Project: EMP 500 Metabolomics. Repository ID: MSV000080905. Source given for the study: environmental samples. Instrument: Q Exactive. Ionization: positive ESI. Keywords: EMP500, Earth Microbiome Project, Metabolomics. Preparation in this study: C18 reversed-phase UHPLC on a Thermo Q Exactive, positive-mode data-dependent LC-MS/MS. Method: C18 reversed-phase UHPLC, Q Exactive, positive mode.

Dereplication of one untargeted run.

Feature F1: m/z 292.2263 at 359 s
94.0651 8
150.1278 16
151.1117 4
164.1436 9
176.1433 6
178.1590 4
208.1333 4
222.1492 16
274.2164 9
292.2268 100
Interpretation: The ion is C18H30NO2+.
Annotated peaks: m/z 292.2268 C18H30NO2+ (precursor); m/z 274.2164 C18H28NO+ (H2O lost); m/z 222.1492 C13H20NO2+ (C5H10 lost); m/z 208.1333 C12H18NO2+ (C6H12 lost); m/z 178.1590 C12H20N+; m/z 176.1433 C12H18N+; m/z 164.1436 C11H18N+; m/z 151.1117 C10H15O+; m/z 150.1278 C10H16N+; m/z 94.0651 C6H8N+

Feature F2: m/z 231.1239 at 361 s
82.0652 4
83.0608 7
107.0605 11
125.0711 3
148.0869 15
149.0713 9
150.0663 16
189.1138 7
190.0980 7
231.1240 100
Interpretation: The ion is C12H15N4O+.
Annotated peaks: m/z 231.1240 C12H15N4O+ (precursor); m/z 190.0980 C10H12N3O+ (C2H3N lost); m/z 189.1138 C10H13N4+ (C2H2O lost); m/z 150.0663 C7H8N3O+ (C5H7N lost); m/z 149.0713 C8H9N2O+ (C4H6N2 lost); m/z 148.0869 C8H10N3+ (C4H5NO lost); m/z 125.0711 C6H9N2O+; m/z 107.0605 C6H7N2+; m/z 83.0608 C4H7N2+; m/z 82.0652 C5H8N+

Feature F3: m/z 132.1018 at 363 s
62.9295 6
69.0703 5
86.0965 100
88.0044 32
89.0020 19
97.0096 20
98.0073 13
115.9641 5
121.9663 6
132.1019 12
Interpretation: Likely formula C6H13NO2 ([M+H]+, ion C6H14NO2+). Class: Carboxylic acids and derivatives.
Annotated peaks: m/z 132.1019 C6H14NO2+ (precursor); m/z 86.0965 C5H12N+ (CH2O2 lost); m/z 69.0703 C5H9+ (CH5NO2 lost)
Possible structures for C6H13NO2 [M+H]+ (probability): Leucine, CC(C)CC(N)C(=O)O (13%); Isoleucine, CCC(C)C(N)C(=O)O (6%); Norleucine, CCCCC(N)C(=O)O (4%); not listed (77%)

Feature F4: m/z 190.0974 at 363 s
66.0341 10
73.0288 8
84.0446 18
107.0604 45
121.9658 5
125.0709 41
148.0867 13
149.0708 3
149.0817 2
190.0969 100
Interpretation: The ion is C10H12N3O+.
Annotated peaks: m/z 190.0969 C10H12N3O+ (precursor); m/z 149.0708 C8H9N2O+ (C2H3N lost); m/z 148.0867 C8H10N3+ (C2H2O lost); m/z 125.0709 C6H9N2O+ (C4H3N lost); m/z 107.0604 C6H7N2+ (C4H5NO lost); m/z 84.0446 C4H6NO+; m/z 66.0341 C4H4N+

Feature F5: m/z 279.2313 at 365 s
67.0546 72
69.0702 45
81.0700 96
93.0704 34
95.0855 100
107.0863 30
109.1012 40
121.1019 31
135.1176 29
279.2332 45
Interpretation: The ion is C18H31O2+. Class: Fatty Acyls.
Annotated peaks: m/z 279.2332 C18H31O2+ (precursor); m/z 135.1176 C10H15+; m/z 109.1012 C8H13+; m/z 107.0863 C8H11+; m/z 95.0855 C7H11+; m/z 93.0704 C7H9+; m/z 81.0700 C6H9+; m/z 69.0702 C5H9+; m/z 67.0546 C5H7+

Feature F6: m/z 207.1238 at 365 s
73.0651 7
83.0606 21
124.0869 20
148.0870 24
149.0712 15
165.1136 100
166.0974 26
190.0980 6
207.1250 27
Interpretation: The ion is C10H15N4O+.
Annotated peaks: m/z 207.1250 C10H15N4O+ (precursor); m/z 190.0980 C10H12N3O+ (NH3 lost); m/z 166.0974 C8H12N3O+ (C2H3N lost); m/z 165.1136 C8H13N4+ (C2H2O lost); m/z 149.0712 C8H9N2O+ (C2H6N2 lost); m/z 148.0870 C8H10N3+ (C2H5NO lost); m/z 124.0869 C6H10N3+ (C4H5NO lost); m/z 83.0606 C4H7N2+; m/z 73.0651 C4H9O+

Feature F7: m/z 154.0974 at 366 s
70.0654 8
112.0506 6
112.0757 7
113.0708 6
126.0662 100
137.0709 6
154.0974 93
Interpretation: Likely formula C7H11N3O ([M+H]+, ion C7H12N3O+).
Annotated peaks: m/z 154.0974 C7H12N3O+ (precursor); m/z 137.0709 C7H9N2O+ (NH3 lost); m/z 126.0662 C5H8N3O+ (C2H4 lost); m/z 113.0708 C5H9N2O+ (C2H3N lost); m/z 112.0757 C6H10NO+ (CH2N2 lost); m/z 112.0506 C4H6N3O+ (C3H6 lost); m/z 70.0654 C4H8N+ (C3H4N2O lost)
Possible structures for C7H11N3O [M+H]+ (probability): N-Acetylhistamine, CC(=O)NCCc1c[nH]cn1 (22%); not listed (78%)

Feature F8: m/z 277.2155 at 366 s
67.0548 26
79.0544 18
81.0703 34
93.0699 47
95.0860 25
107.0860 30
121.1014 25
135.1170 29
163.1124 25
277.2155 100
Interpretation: The ion is C18H29O2+.
Annotated peaks: m/z 277.2155 C18H29O2+ (precursor); m/z 163.1124 C11H15O+; m/z 135.1170 C10H15+; m/z 107.0860 C8H11+; m/z 95.0860 C7H11+; m/z 93.0699 C7H9+; m/z 81.0703 C6H9+; m/z 79.0544 C6H7+; m/z 67.0548 C5H7+

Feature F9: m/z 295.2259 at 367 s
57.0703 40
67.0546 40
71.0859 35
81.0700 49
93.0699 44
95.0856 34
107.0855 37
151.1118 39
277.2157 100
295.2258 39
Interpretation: The ion is C18H31O3+.
Annotated peaks: m/z 295.2258 C18H31O3+ (precursor); m/z 277.2157 C18H29O2+ (H2O lost); m/z 151.1118 C10H15O+; m/z 107.0855 C8H11+; m/z 95.0856 C7H11+; m/z 93.0699 C7H9+; m/z 81.0700 C6H9+; m/z 71.0859 C5H11+; m/z 67.0546 C5H7+; m/z 57.0703 C4H9+

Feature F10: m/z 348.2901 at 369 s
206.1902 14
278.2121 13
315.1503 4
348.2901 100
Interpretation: The ion is C22H38NO2+.
Annotated peaks: m/z 348.2901 C22H38NO2+ (precursor); m/z 278.2121 C17H28NO2+ (C5H10 lost); m/z 206.1902 C14H24N+

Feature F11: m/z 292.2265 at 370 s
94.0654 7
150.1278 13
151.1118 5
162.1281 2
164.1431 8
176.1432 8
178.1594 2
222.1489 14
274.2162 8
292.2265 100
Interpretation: The ion is C18H30NO2+.
Annotated peaks: m/z 292.2265 C18H30NO2+ (precursor); m/z 274.2162 C18H28NO+ (H2O lost); m/z 222.1489 C13H20NO2+ (C5H10 lost); m/z 178.1594 C12H20N+; m/z 176.1432 C12H18N+; m/z 164.1431 C11H18N+; m/z 162.1281 C11H16N+; m/z 151.1118 C10H15O+; m/z 150.1278 C10H16N+; m/z 94.0654 C6H8N+

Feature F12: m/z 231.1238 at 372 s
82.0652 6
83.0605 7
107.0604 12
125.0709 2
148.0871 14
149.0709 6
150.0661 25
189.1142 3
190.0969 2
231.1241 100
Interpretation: Likely formula C12H14N4O ([M+H]+, ion C12H15N4O+).
Annotated peaks: m/z 231.1241 C12H15N4O+ (precursor); m/z 190.0969 C10H12N3O+ (C2H3N lost); m/z 189.1142 C10H13N4+ (C2H2O lost); m/z 150.0661 C7H8N3O+ (C5H7N lost); m/z 149.0709 C8H9N2O+ (C4H6N2 lost); m/z 148.0871 C8H10N3+ (C4H5NO lost); m/z 125.0709 C6H9N2O+; m/z 107.0604 C6H7N2+; m/z 83.0605 C4H7N2+; m/z 82.0652 C5H8N+

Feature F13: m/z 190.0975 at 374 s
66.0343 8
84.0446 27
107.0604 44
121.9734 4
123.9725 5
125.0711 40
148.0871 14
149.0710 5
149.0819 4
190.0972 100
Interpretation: Likely formula C10H11N3O ([M+H]+, ion C10H12N3O+).
Annotated peaks: m/z 190.0972 C10H12N3O+ (precursor); m/z 149.0710 C8H9N2O+ (C2H3N lost); m/z 148.0871 C8H10N3+ (C2H2O lost); m/z 125.0711 C6H9N2O+ (C4H3N lost); m/z 107.0604 C6H7N2+ (C4H5NO lost); m/z 84.0446 C4H6NO+; m/z 66.0343 C4H4N+
Possible structures for C10H11N3O [M+H]+ (probability): Cc1cc(C)n2c(=O)cc(C)nc2n1 (in silico) (20%); not listed (80%)

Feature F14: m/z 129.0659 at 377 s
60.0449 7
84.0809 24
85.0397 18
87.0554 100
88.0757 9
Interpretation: The ion is C5H9N2O2+.
Annotated peaks: m/z 87.0554 C3H7N2O+ (C2H2O lost); m/z 85.0397 C3H5N2O+ (C2H4O lost); m/z 60.0449 C2H6NO+ (C3H3NO lost)

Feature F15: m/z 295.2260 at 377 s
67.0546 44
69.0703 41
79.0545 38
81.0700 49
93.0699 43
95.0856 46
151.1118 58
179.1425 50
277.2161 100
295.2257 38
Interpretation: Likely formula C18H30O3 ([M+H]+, ion C18H31O3+).
Annotated peaks: m/z 295.2257 C18H31O3+ (precursor); m/z 277.2161 C18H29O2+ (H2O lost); m/z 179.1425 C12H19O+; m/z 151.1118 C10H15O+; m/z 95.0856 C7H11+; m/z 93.0699 C7H9+; m/z 81.0700 C6H9+; m/z 79.0545 C6H7+; m/z 69.0703 C5H9+; m/z 67.0546 C5H7+

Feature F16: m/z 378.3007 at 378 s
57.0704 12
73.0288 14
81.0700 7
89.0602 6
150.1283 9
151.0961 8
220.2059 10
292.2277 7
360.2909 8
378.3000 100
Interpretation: The ion is C23H40NO3+.
Annotated peaks: m/z 378.3000 C23H40NO3+ (precursor); m/z 360.2909 C23H38NO2+ (H2O lost); m/z 292.2277 C18H30NO2+ (C5H10O lost); m/z 220.2059 C15H26N+; m/z 150.1283 C10H16N+; m/z 81.0700 C6H9+; m/z 73.0288 C3H5O2+; m/z 57.0704 C4H9+

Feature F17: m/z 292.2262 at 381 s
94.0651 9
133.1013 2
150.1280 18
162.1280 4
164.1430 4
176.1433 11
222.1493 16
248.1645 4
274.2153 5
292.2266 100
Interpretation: The ion is C18H30NO2+.
Annotated peaks: m/z 292.2266 C18H30NO2+ (precursor); m/z 274.2153 C18H28NO+ (H2O lost); m/z 248.1645 C15H22NO2+ (C3H8 lost); m/z 222.1493 C13H20NO2+ (C5H10 lost); m/z 176.1433 C12H18N+; m/z 164.1430 C11H18N+; m/z 162.1280 C11H16N+; m/z 150.1280 C10H16N+; m/z 133.1013 C10H13+; m/z 94.0651 C6H8N+

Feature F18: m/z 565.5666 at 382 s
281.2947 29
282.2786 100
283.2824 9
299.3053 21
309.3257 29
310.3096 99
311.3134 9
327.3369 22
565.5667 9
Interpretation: The ion is C36H73N2O2+. Class: Fatty Acyls.
Annotated peaks: m/z 565.5667 C36H73N2O2+ (precursor); m/z 327.3369 C20H43N2O+; m/z 310.3096 C20H40NO+; m/z 309.3257 C20H41N2+; m/z 299.3053 C18H39N2O+; m/z 282.2786 C18H36NO+; m/z 281.2947 C18H37N2+

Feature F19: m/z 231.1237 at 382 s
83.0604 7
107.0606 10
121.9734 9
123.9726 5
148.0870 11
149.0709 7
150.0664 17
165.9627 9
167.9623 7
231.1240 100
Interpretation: Likely formula C12H14N4O ([M+H]+, ion C12H15N4O+).
Annotated peaks: m/z 231.1240 C12H15N4O+ (precursor); m/z 150.0664 C7H8N3O+ (C5H7N lost); m/z 149.0709 C8H9N2O+ (C4H6N2 lost); m/z 148.0870 C8H10N3+ (C4H5NO lost); m/z 107.0606 C6H7N2+; m/z 83.0604 C4H7N2+
Possible structures for C12H14N4O [M+H]+ (probability): Cc1cc(-n2c(C)nc(C)cc2=O)nc(C)n1 (in silico) (6%); Cc1cc(N2N=C(C3CC3)CC2=O)nc(C)n1 (4%); not listed (90%)

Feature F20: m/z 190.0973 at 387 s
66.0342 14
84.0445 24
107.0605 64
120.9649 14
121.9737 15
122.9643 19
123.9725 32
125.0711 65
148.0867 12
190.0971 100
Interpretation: Likely formula C10H11N3O ([M+H]+, ion C10H12N3O+).
Annotated peaks: m/z 190.0971 C10H12N3O+ (precursor); m/z 148.0867 C8H10N3+ (C2H2O lost); m/z 125.0711 C6H9N2O+ (C4H3N lost); m/z 107.0605 C6H7N2+ (C4H5NO lost); m/z 84.0445 C4H6NO+; m/z 66.0342 C4H4N+
Possible structures for C10H11N3O [M+H]+ (probability): Cc1cc(C)n2c(=O)cc(C)nc2n1 (in silico) (20%); not listed (80%)

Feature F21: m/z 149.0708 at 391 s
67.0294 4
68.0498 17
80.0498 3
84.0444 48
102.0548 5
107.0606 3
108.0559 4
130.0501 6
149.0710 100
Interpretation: The ion is C8H9N2O+.
Annotated peaks: m/z 149.0710 C8H9N2O+ (precursor); m/z 107.0606 C6H7N2+ (C2H2O lost); m/z 84.0444 C4H6NO+ (C4H3N lost); m/z 80.0498 C5H6N+ (C3H3NO lost); m/z 68.0498 C4H6N+ (C4H3NO lost); m/z 67.0294 C3H3N2+ (C5H6O lost)

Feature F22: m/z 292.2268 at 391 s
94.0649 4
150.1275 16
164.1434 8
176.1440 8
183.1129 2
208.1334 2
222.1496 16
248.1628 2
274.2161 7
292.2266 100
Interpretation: The ion is C18H30NO2+.
Annotated peaks: m/z 292.2266 C18H30NO2+ (precursor); m/z 274.2161 C18H28NO+ (H2O lost); m/z 222.1496 C13H20NO2+ (C5H10 lost); m/z 208.1334 C12H18NO2+ (C6H12 lost); m/z 176.1440 C12H18N+; m/z 164.1434 C11H18N+; m/z 150.1275 C10H16N+; m/z 94.0649 C6H8N+

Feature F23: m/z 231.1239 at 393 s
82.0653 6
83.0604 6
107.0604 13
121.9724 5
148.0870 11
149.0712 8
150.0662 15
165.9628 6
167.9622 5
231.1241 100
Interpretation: Likely formula C12H14N4O ([M+H]+, ion C12H15N4O+).
Annotated peaks: m/z 231.1241 C12H15N4O+ (precursor); m/z 150.0662 C7H8N3O+ (C5H7N lost); m/z 149.0712 C8H9N2O+ (C4H6N2 lost); m/z 148.0870 C8H10N3+ (C4H5NO lost); m/z 107.0604 C6H7N2+; m/z 83.0604 C4H7N2+; m/z 82.0653 C5H8N+
Possible structures for C12H14N4O [M+H]+ (probability): Cc1cc(-n2c(C)nc(C)cc2=O)nc(C)n1 (in silico) (6%); Cc1cc(N2N=C(C3CC3)CC2=O)nc(C)n1 (4%); not listed (90%)

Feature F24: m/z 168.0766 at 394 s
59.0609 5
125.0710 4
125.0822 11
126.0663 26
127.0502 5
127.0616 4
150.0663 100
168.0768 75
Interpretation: Likely formula C7H9N3O2 ([M+H]+, ion C7H10N3O2+).
Annotated peaks: m/z 168.0768 C7H10N3O2+ (precursor); m/z 150.0663 C7H8N3O+ (H2O lost); m/z 127.0502 C5H7N2O2+ (C2H3N lost); m/z 126.0663 C5H8N3O+ (C2H2O lost); m/z 125.0710 C6H9N2O+ (HNCO lost); m/z 59.0609 C2H7N2+
Possible structures for C7H9N3O2 [M+H]+ (probability): N-(6-methoxypyrimidin-4-yl)acetamide, COc1cc(NC(C)=O)ncn1 (6%); CC(=O)c1c(N)nc(C)[nH]c1=O (in silico) (4%); N-(2-methyl-6-oxo-1H-pyrimidin-4-yl)acetamide, CC(=O)Nc1cc(=O)[nH]c(C)n1 (in silico) (3%); not listed (87%)

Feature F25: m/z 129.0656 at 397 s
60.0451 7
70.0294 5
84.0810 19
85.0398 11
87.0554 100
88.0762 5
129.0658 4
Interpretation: The ion is C5H9N2O2+.
Annotated peaks: m/z 129.0658 C5H9N2O2+ (precursor); m/z 87.0554 C3H7N2O+ (C2H2O lost); m/z 85.0398 C3H5N2O+ (C2H4O lost); m/z 70.0294 C3H4NO+ (C2H5NO lost); m/z 60.0451 C2H6NO+ (C3H3NO lost)

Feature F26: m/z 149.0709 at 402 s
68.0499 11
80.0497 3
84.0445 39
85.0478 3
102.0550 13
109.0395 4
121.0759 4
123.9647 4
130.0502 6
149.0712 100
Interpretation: The ion is C8H9N2O+.
Annotated peaks: m/z 149.0712 C8H9N2O+ (precursor); m/z 121.0759 C7H9N2+ (CO lost); m/z 109.0395 C5H5N2O+ (C3H4 lost); m/z 84.0445 C4H6NO+ (C4H3N lost); m/z 80.0497 C5H6N+ (C3H3NO lost); m/z 68.0499 C4H6N+ (C4H3NO lost)

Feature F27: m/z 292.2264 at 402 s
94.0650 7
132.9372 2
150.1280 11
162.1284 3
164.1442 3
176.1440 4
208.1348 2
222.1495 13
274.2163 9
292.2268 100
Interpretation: The ion is C18H30NO2+.
Annotated peaks: m/z 292.2268 C18H30NO2+ (precursor); m/z 274.2163 C18H28NO+ (H2O lost); m/z 222.1495 C13H20NO2+ (C5H10 lost); m/z 176.1440 C12H18N+; m/z 164.1442 C11H18N+; m/z 162.1284 C11H16N+; m/z 150.1280 C10H16N+; m/z 94.0650 C6H8N+

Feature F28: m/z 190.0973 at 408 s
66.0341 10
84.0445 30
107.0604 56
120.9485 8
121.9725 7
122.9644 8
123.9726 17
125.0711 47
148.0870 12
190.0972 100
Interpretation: Likely formula C10H11N3O ([M+H]+, ion C10H12N3O+).
Annotated peaks: m/z 190.0972 C10H12N3O+ (precursor); m/z 148.0870 C8H10N3+ (C2H2O lost); m/z 125.0711 C6H9N2O+ (C4H3N lost); m/z 107.0604 C6H7N2+ (C4H5NO lost); m/z 84.0445 C4H6NO+; m/z 66.0341 C4H4N+
Possible structures for C10H11N3O [M+H]+ (probability): Cc1cc(C)n2c(=O)cc(C)nc2n1 (in silico) (20%); not listed (80%)

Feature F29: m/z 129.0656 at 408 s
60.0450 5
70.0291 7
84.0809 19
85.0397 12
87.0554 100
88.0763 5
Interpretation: The ion is C5H9N2O2+.
Annotated peaks: m/z 87.0554 C3H7N2O+ (C2H2O lost); m/z 85.0397 C3H5N2O+ (C2H4O lost); m/z 70.0291 C3H4NO+ (C2H5NO lost); m/z 60.0450 C2H6NO+ (C3H3NO lost)

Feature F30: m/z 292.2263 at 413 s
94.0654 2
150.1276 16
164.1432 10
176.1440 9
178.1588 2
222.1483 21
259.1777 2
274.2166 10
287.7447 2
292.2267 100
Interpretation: The ion is C18H30NO2+.
Annotated peaks: m/z 292.2267 C18H30NO2+ (precursor); m/z 274.2166 C18H28NO+ (H2O lost); m/z 222.1483 C13H20NO2+ (C5H10 lost); m/z 178.1588 C12H20N+; m/z 176.1440 C12H18N+; m/z 164.1432 C11H18N+; m/z 150.1276 C10H16N+; m/z 94.0654 C6H8N+
